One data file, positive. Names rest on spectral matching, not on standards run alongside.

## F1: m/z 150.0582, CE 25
56.050:85 C3H6N+ loss of C2H6O2S / 61.011:52 C2H5S+ loss of C3H7NO2 /
74.024:8 C2H4NO2+ loss of C3H8S / 84.044:7 C4H6NO+ loss of CH6OS /
85.048:10 / 87.026:13 C4H7S+ loss of CH5NO2 /
102.055:28 C4H8NO2+ loss of CH4S / 104.053:100 C4H10NS+ loss of CH2O2 /
133.032:81 C5H9O2S+ loss of NH3 / 150.058:24 C5H12NO2S+ precursor
Interpretation: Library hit: Methionine; C5H11NO2S; [M+H]+; NC(CCSC)C(=O)O. Class: Carboxylic acids and derivatives. tR 132 s.

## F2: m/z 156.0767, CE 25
72.937:3 / 82.053:2 /
83.060:8 C4H7N2+ loss of C2H3NO2 / 90.948:4 /
93.045:4 C5H5N2+ loss of CH5NO2 / 95.060:6 C5H7N2+ loss of CH3NO2 /
110.071:100 C5H8N3+ histidine immonium / 111.055:2 /
113.964:6 / 156.077:18 C6H10N3O2+ precursor
Interpretation: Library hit: histidine; C6H9N3O2; [M+H]+; NC(Cc1cnc[nH]1)C(=O)O. Compound class: Organic acids and derivatives > Carboxylic acids and derivatives. tR 133 s.

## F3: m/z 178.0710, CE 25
56.050:14 C3H6N+ loss of C3H6O5 / 74.024:25 C2H4NO2+ loss of C4H8O3 /
96.044:58 C5H6NO+ loss of CH6O4 / 97.028:18 C5H5O2+ loss of CH7NO3 /
113.964:29 / 114.055:100 C5H8NO2+ loss of CH2O2 + H2O /
132.065:70 C5H10NO3+ loss of CH2O2 / 142.050:20 C6H8NO3+ loss of 2 H2O /
160.060:15 C6H10NO4+ loss of H2O / 178.071:32 C6H12NO5+ precursor
Interpretation: Composition C6H12NO5+; not identified further. Likely class: Carboxylic acids and derivatives. tR 135 s.

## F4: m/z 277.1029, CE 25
84.044:55 C4H6NO+ loss of C6H11NO6 / 102.055:27 C4H8NO2+ loss of C6H9NO5 /
130.050:67 C5H8NO3+ loss of C5H9NO4 / 148.060:100 C5H10NO4+ loss of C5H7NO3 /
168.065:11 C8H10NO3+ loss of C2H7NO4 / 202.078:5 /
214.071:12 C9H12NO5+ loss of CH5NO2 / 235.169:7 /
260.077:10 C10H14NO7+ loss of NH3 / 277.103:25 C10H17N2O7+ precursor
Interpretation: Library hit: .gamma.-Glutamyl-L-glutamic Acid; C10H16N2O7; [M+H]+; C(CC(=O)NC(CCC(=O)O)C(=O)O)C(N)C(=O)O. Belongs to Carboxylic acids and derivatives. tR 139 s.

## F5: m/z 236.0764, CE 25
57.070:24 C4H9+ loss of C4H5NO7 / 60.044:46 C2H6NO+ loss of C6H8O6 /
85.028:38 C4H5O2+ loss of C4H9NO5 / 113.023:32 C5H5O3+ loss of C3H9NO4 /
131.033:23 C5H7O4+ loss of C3H7NO3 / 141.018:100 C6H5O4+ loss of C2H9NO3 /
158.045:28 C6H8NO4+ loss of C2H6O3 / 179.106:24 /
202.078:43 / 218.066:70 C8H12NO6+ loss of H2O
Interpretation: Composition C8H14NO7+; not identified further. tR 139 s.
Structure candidates for C8H13NO7 [M+H]+, most likely first: N-acetyl-3,4,5,6-tetrahydroxyoxane-2-carboxamide, CC(=O)NC(=O)C1OC(O)C(O)C(O)C1O 16% | N-acetyl-2,3,4,5-tetrahydroxy-6-oxohexanamide, CC(=O)NC(=O)C(O)C(O)C(O)C(O)C=O 15% | 5-acetamido-2,3,4-trihydroxy-6-oxohexanoic acid, CC(=O)NC(C=O)C(O)C(O)C(O)C(=O)O 9% | 6-acetamido-3,4,5-trihydroxyoxane-2-carboxylic acid, CC(=O)NC1OC(C(=O)O)C(O)C(O)C1O (in silico) 7% | other 53%

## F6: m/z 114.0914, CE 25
68.050:8 C4H6N+ loss of C2H6O / 69.070:6 C5H9+ loss of CH3NO /
70.029:30 C3H4NO+ loss of C3H8 / 72.081:5 C4H10N+ loss of C2H2O /
72.937:7 / 79.054:5 C6H7+ loss of H2O + NH3 /
90.948:6 / 96.008:24 /
96.081:6 C6H10N+ loss of H2O / 114.091:100 C6H12NO+ precursor
Interpretation: Composition C6H12NO+; not identified further. tR 141 s.

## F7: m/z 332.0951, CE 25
98.984:9 / 202.078:10 /
226.068:5 C8H13NNaO5+ loss of C3H6O4 / 228.084:4 /
252.084:5 C10H15NNaO5+ loss of CH4O4 / 272.074:11 C9H15NNaO7+ loss of C2H4O2 /
296.074:8 / 314.085:64 C11H17NNaO8+ loss of H2O /
315.088:11 / 332.095:100 C11H19NNaO9+ precursor
Interpretation: Tentative: N-acetylneuraminate (C11H19NO9, [M+Na]+), CC(O)=NC1C(O)CC(O)(C(=O)O)OC1C(O)C(O)CO, or a close isomer. Class: Organic oxygen compounds > Organooxygen compounds. tR 149 s.

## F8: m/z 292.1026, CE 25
121.028:96 C7H5O2+ loss of C4H13NO6 / 150.055:22 C8H8NO2+ loss of C3H10O6 /
151.039:22 C8H7O3+ loss of C3H11NO5 / 167.034:59 C8H7O4+ loss of C3H11NO4 /
179.034:23 C9H7O4+ loss of C2H11NO4 / 196.060:23 C9H10NO4+ loss of C2H8O4 /
197.044:58 C9H9O5+ loss of C2H9NO3 / 232.082:29 C9H14NO6+ loss of C2H4O2 /
274.092:100 C11H16NO7+ loss of H2O / 292.103:48 C11H18NO8+ precursor
Interpretation: Composition C11H18NO8+; not identified further. Likely class: Organooxygen compounds. tR 150 s.

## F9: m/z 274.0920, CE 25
60.044:13 C2H6NO+ / 121.028:100 C7H5O2+ loss of C4H11NO5 /
150.055:15 C8H8NO2+ loss of C3H8O5 / 151.039:27 C8H7O3+ loss of C3H9NO4 /
167.034:57 C8H7O4+ loss of C3H9NO3 / 179.034:20 C9H7O4+ loss of C2H9NO3 /
196.061:24 C9H10NO4+ loss of C2H6O3 / 197.044:53 C9H9O5+ loss of C2H7NO2 /
214.071:16 C9H12NO5+ loss of C2H4O2 / 274.092:55 C11H16NO7+ precursor
Interpretation: Composition C11H16NO7+; not identified further. Likely class: Organooxygen compounds. tR 150 s.

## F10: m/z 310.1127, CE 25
112.039:14 C5H6NO2+ loss of C6H14O7 / 121.028:44 C7H5O2+ loss of C4H15NO7 /
167.034:39 C8H7O4+ loss of C3H13NO5 / 179.034:17 C9H7O4+ loss of C2H13NO5 /
196.060:17 C9H10NO4+ loss of C2H10O5 / 197.044:30 C9H9O5+ loss of C2H11NO4 /
214.071:14 C9H12NO5+ loss of C2H8O4 / 232.082:16 C9H14NO6+ loss of C2H6O3 /
274.092:100 C11H16NO7+ loss of 2 H2O / 292.103:26 C11H18NO8+ loss of H2O
Interpretation: Composition C11H20NO9+; not identified further. Likely class: Organooxygen compounds. tR 150 s.

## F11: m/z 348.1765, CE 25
116.071:46 C5H10NO2+ / 125.071:100 C6H9N2O+ /
126.074:9 / 151.087:9 C8H11N2O+ loss of C6H15NO6 /
169.097:15 C8H13N2O2+ loss of C6H13NO5 / 197.092:20 C9H13N2O3+ loss of C5H13NO4 /
202.078:15 / 268.130:10 C12H18N3O4+ loss of C2H8O3 /
312.156:26 C14H22N3O5+ loss of 2 H2O / 330.167:20 C14H24N3O6+ loss of H2O
Interpretation: Likely formula C14H25N3O7 ([M+H]+, ion C14H26N3O7+). tR 151 s.

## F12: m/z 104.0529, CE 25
56.050:40 C3H6N+ loss of CH4S / 58.065:35 C3H8N+ loss of CH2S /
60.081:16 C3H10N+ loss of CS / 61.011:100 C2H5S+ loss of C2H5N /
69.034:12 / 85.029:6 /
86.060:14 / 86.097:5 /
87.044:44 / 95.049:23
Interpretation: Composition C4H10NS+; not identified further. Possibly formed in the source. tR 176 s.

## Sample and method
Species: Homo sapiens
Mass spectrometer: Thermo Fisher Scientific Orbitrap Fusion
Study design: The study asks whether maternal vitamin D status relates to neuroactive metabolites in breast milk and in the stool of breastfed infants. Three mother-infant dyads with sufficient and three with deficient maternal serum vitamin D were compared by untargeted LC-MS/MS of milk and stool.
Clinical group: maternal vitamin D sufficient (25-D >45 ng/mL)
Material: infant stool
Extract: methanol
Sample metadata: sample source: Infant Stool MS Ionization; vitamin d status: High
Study: Maternal Vitamin D Status Influences Neuroactive Metabolites in Breast Milk and Shapes the Infant Gut Metabolome
Repository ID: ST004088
